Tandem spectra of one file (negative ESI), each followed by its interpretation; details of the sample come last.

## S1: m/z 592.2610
61.988	100
59.014	44	C2H3O2-
101.024	10	C4H5O3-
73.029	10	C3H5O2-
71.014	9	C3H3O2-
89.024	8	C3H5O3-
113.024	5	C5H5O3-
161.046	4
119.035	3
83.014	2
85.030	2
179.057	2
143.035	1
149.046	1
ID: Precursor ion composition C26H42NO14-; no structure assigned. Energy setting: 27.5.

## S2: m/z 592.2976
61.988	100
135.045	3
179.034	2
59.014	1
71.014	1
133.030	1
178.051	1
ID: Level 4: C27H46NO13-. Energy setting: 27.5.

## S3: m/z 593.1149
133.014	100	C4H5O5-
135.030	62	C4H7O5-
115.004	30	C4H3O4-
179.035	27	C9H7O4-
135.045	23	C8H7O2-
75.009	15	C2H3O3-
297.062	10	C13H13O8-
71.014	9	C3H3O2-
177.019	8	C9H5O4-
295.044	4
89.024	3
161.025	3
134.037	3
72.993	3
ID: Ion formula probably C26H25O16-. Energy setting: 27.5.

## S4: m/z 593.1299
121.030	100	C7H5O2-
209.045	57	C10H9O5-
593.130	10	C30H25O13- (precursor)
549.104	8	C28H21O12- loss of C2H4O
165.019	5	C8H5O4-
505.113	3
181.066	2
197.061	2
225.056	2
122.033	2
210.049	2
313.073	2
417.098	1
383.077	1
ID: C30H25O13-; most likely C30H26O13 as [M-H]-. No structure assigned. Energy setting: 27.5.
Chance of each structure for C30H26O13 [M-H]-: O=C(O)c1ccc(C(=O)OCCOC(=O)c2ccc(C(=O)OCCOC(=O)c3ccc(C(=O)OCCO)cc3)cc2)cc1, p=0.29 | not listed, p=0.71

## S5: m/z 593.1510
284.033	100	C15H8O6-•
593.151	96	C27H29O15- (precursor)
255.030	74
227.035	38	C13H7O4-
285.040	22
256.036	6
59.014	6
413.087	4
202.063	3
151.004	2
229.050	2	C13H9O4-
231.103	2
211.040	2
257.045	2
ID: Level 2: kaempferol-3-O-rutinoside | C27H30O15 | [M-H]- | CC1OC(OCC2OC(Oc3c(-c4ccc(O)cc4)oc4cc(O)cc(O)c4c3=O)C(O)C(O)C2O)C(O)C(O)C1O The spectrum does not separate it from Kaempferol-3-O-glucosyl(1-2)rhamnoside (CC1OC(Oc2c(-c3ccc(O)cc3)oc3cc(O)cc(O)c3c2=O)C(OC2OC(CO)C(O)C(O)C2O)C(O)C1O). Energy setting: 27.5.

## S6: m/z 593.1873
193.050	100	C10H9O4-
134.037	50	C8H6O2-•
341.103	41
165.056	38	C9H9O3-
150.032	34	C8H6O3-•
178.027	27	C9H6O4-•
195.066	26	C10H11O4-
389.124	21	C20H21O8-
149.024	15	C8H5O3-
149.061	11	C9H9O2-
121.030	10	C7H5O2-
282.089	8
137.024	7	C7H5O3-
122.038	4
ID: C28H33O14-; most likely C28H34O14 as [M-H]-. No structure assigned. Class: Lignan glycosides. Energy setting: 27.5.

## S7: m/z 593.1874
193.051	100	C10H9O4-
134.037	79	C8H6O2-•
389.124	61	C20H21O8-
150.032	45	C8H6O3-•
165.056	43	C9H9O3-
341.103	34	C19H17O6-
178.027	34	C9H6O4-•
195.066	25	C10H11O4-
151.040	20	C8H7O3-
149.024	19	C8H5O3-
149.061	19	C9H9O2-
181.051	16	C9H9O4-
593.187	14	C28H33O14- (precursor)
235.061	10
ID: C28H33O14-; most likely C28H34O14 as [M-H]-. No structure assigned. Class: Lignan glycosides. Energy setting: 27.5.

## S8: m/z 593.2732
152.996	100	C3H6O5P-
593.273	93	C27H46O12P- (precursor)
78.959	67	O3P-
277.217	49	C18H29O2-
241.012	27	C6H10O8P-
315.048	17
96.970	10	H2O4P-
223.001	9	C6H8O7P-
171.006	4
59.014	3
278.221	3
163.039	2
150.980	1
333.060	1
ID: Level 3: LPI 18:3 | C27H47O12P | [M-H]-. Energy setting: 27.5.

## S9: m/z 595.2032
391.140	100	C20H23O8-
343.118	91
150.032	64	C8H6O3-•
195.066	46	C10H11O4-
165.056	40	C9H9O3-
149.024	25	C8H5O3-
136.053	17	C8H8O2-•
59.014	13	C2H3O2-
151.040	12	C8H7O3-
311.092	12	C18H15O5-
121.029	11	C7H5O2-
164.048	10
181.050	9	C9H9O4-
367.118	8	C21H19O6-
ID: C28H35O14-; most likely C28H36O14 as [M-H]-. No structure assigned. Class: Lignan glycosides. Energy setting: 27.5.

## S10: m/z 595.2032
391.140	100	C20H23O8-
343.118	92
150.032	61	C8H6O3-•
195.066	46	C10H11O4-
165.056	33	C9H9O3-
136.053	19	C8H8O2-•
149.024	17	C8H5O3-
151.040	17	C8H7O3-
59.014	12	C2H3O2-
311.092	12	C18H15O5-
181.051	10	C9H9O4-
392.143	8
121.030	7	C7H5O2-
595.207	7	C28H35O14- (precursor)
ID: C28H35O14-; most likely C28H36O14 as [M-H]-. No structure assigned. Energy setting: 27.5.

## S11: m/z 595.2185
487.177	100	C29H27O7-
59.014	85	C2H3O2-
150.032	75	C8H6O3-•
165.056	70	C9H9O3-
577.207	46
309.113	42
151.040	39	C8H7O3-
475.176	38	C28H27O7-
565.207	38
535.197	32
136.017	32	C7H4O3-•
517.186	29
311.092	24
149.024	22	C8H5O3-
ID: Composition C32H35O11-; not identified further. Energy setting: 27.5.

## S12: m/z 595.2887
152.996	100	C3H6O5P-
595.289	91	C27H48O12P- (precursor)
78.959	68	O3P-
279.233	62	C18H31O2-
241.012	24	C6H10O8P-
315.048	17	C9H16O10P-
96.970	14	H2O4P-
223.001	11	C6H8O7P-
280.237	3
171.007	3
259.022	2
80.917	2
333.058	2
161.024	2
ID: LPI 18:2, C27H49O12P, [M-H]-; lysophosphatidylinositol by its class-specific fragments. Energy setting: 27.5.

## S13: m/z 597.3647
597.364	100	C32H53O10- (precursor)
59.014	34	C2H3O2-
71.014	8	C3H3O2-
101.024	7	C4H5O3-
85.030	5	C4H5O2-
393.302	4
73.030	4	C3H5O2-
113.025	3
61.988	2
537.346	2
253.046	1
83.014	1	C4H3O2-
112.986	1
87.009	1	C3H3O3-
ID: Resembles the [M-H]- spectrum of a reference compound (C=CC1(C)C=C2CCC3C(C)(C)C(OC4OC(CO)C(O)C4O)CCC3(C)C2CC1OC1OC(C)C(O)C(O)C1O, m/z 581.3331); the precursor differs by +CH4. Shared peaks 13, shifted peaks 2. So [M-H]- of C32H54O10. Treat the relationship as a lead only. Energy setting: 27.5.

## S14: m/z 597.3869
597.387	100	C30H53N4O8- (precursor)
83.050	38	C5H7O-
243.171	19	C12H23N2O3-
469.339	16
81.035	12	C5H5O-
225.161	8	C12H21N2O2-
199.182	7	C11H23N2O-
353.208	7	C18H29N2O5-
100.077	5	C5H10NO-
579.375	3
61.988	3
451.330	2	C24H43N4O4-
59.014	2	C2H3O2-
309.218	2	C17H29N2O3-
ID: C30H53N4O8-; most likely C30H54N4O8 as [M-H]-. No structure assigned. Class: Fatty Acyls. Energy setting: 27.5.
Chance of each structure for C30H54N4O8 [M-H]-: O=C(O)CCCCC(=O)NCCCCCCNC(=O)CCCCC(=O)NCCCCCCNC(=O)CCCCC(=O)O (in silico), p=0.16 | O=C(O)CCCCCNC(=O)CCCCCNC(=O)CCCCCNC(=O)CCCCCNC(=O)CCCCC(=O)O, p=0.07 | not listed, p=0.77

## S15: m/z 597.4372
59.014	100	C2H3O2-
267.196	2
78.959	2
555.444	1
ID: Composition C34H61O8-; not identified further. Energy setting: 27.5.

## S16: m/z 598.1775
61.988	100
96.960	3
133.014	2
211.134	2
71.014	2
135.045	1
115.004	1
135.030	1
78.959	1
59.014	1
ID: Unknown. Energy setting: 27.5.

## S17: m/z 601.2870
353.233	100	C20H33O5-
59.014	64	C2H3O2-
101.024	22	C4H5O3-
71.014	19	C3H3O2-
309.243	14	C19H33O3-
73.029	13	C3H5O2-
251.202	12	C16H27O2-
183.139	11	C11H19O2-
101.061	11	C5H9O2-
397.223	11	C21H33O7-
169.123	11	C10H17O2-
377.231	10
113.025	7	C5H5O3-
557.294	7
ID: C29H45O13-; most likely C29H46O13 as [M-H]-. No structure assigned. Class: Prenol lipids. Energy setting: 27.5.

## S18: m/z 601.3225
125.097	100	C8H13O-
601.323	72	C30H49O12- (precursor)
187.098	70	C9H15O4-
431.229	26	C21H35O9-
97.066	11	C6H9O-
261.134	10	C12H21O6-
123.082	6	C8H11O-
57.034	4
61.988	3
169.087	2
243.124	2
126.101	2
188.100	2
59.014	2
ID: Composition C30H49O12-; not identified further. Class: Glycerolipids. Energy setting: 27.5.

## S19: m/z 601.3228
59.014	100	C2H3O2-
71.014	21	C3H3O2-
481.280	18	C26H41O8-
113.025	17	C5H5O3-
101.024	13	C4H5O3-
89.025	11	C3H5O3-
463.270	9	C26H39O7-
73.029	7	C3H5O2-
85.029	7	C4H5O2-
161.046	5	C6H9O5-
353.234	4	C20H33O5-
119.035	4	C4H7O4-
179.056	4	C6H11O6-
499.293	4
ID: Composition C30H49O12-; not identified further. Energy setting: 27.5.

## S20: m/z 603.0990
133.014	100	C4H5O5-
283.098	61	C17H15O4-
115.004	56	C4H3O4-
327.087	30	C18H15O6-
268.074	23	C16H12O4-•
71.014	20	C3H3O2-
353.066	18
309.077	18	C18H13O5-
293.046	14	C17H9O5-
267.066	13
159.045	9	C10H7O2-
335.056	8	C19H11O6-
146.037	8
294.053	7
ID: C27H23O16-; most likely C27H24O16 as [M-H]-. No structure assigned. Energy setting: 27.5.

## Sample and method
Organism listed for the study: Adiantum capillus-veneris
MS platform: Q Exactive
Dataset: Reference metabolome of Adiantum capillus-veneris, several tissues, redundant spectra removed
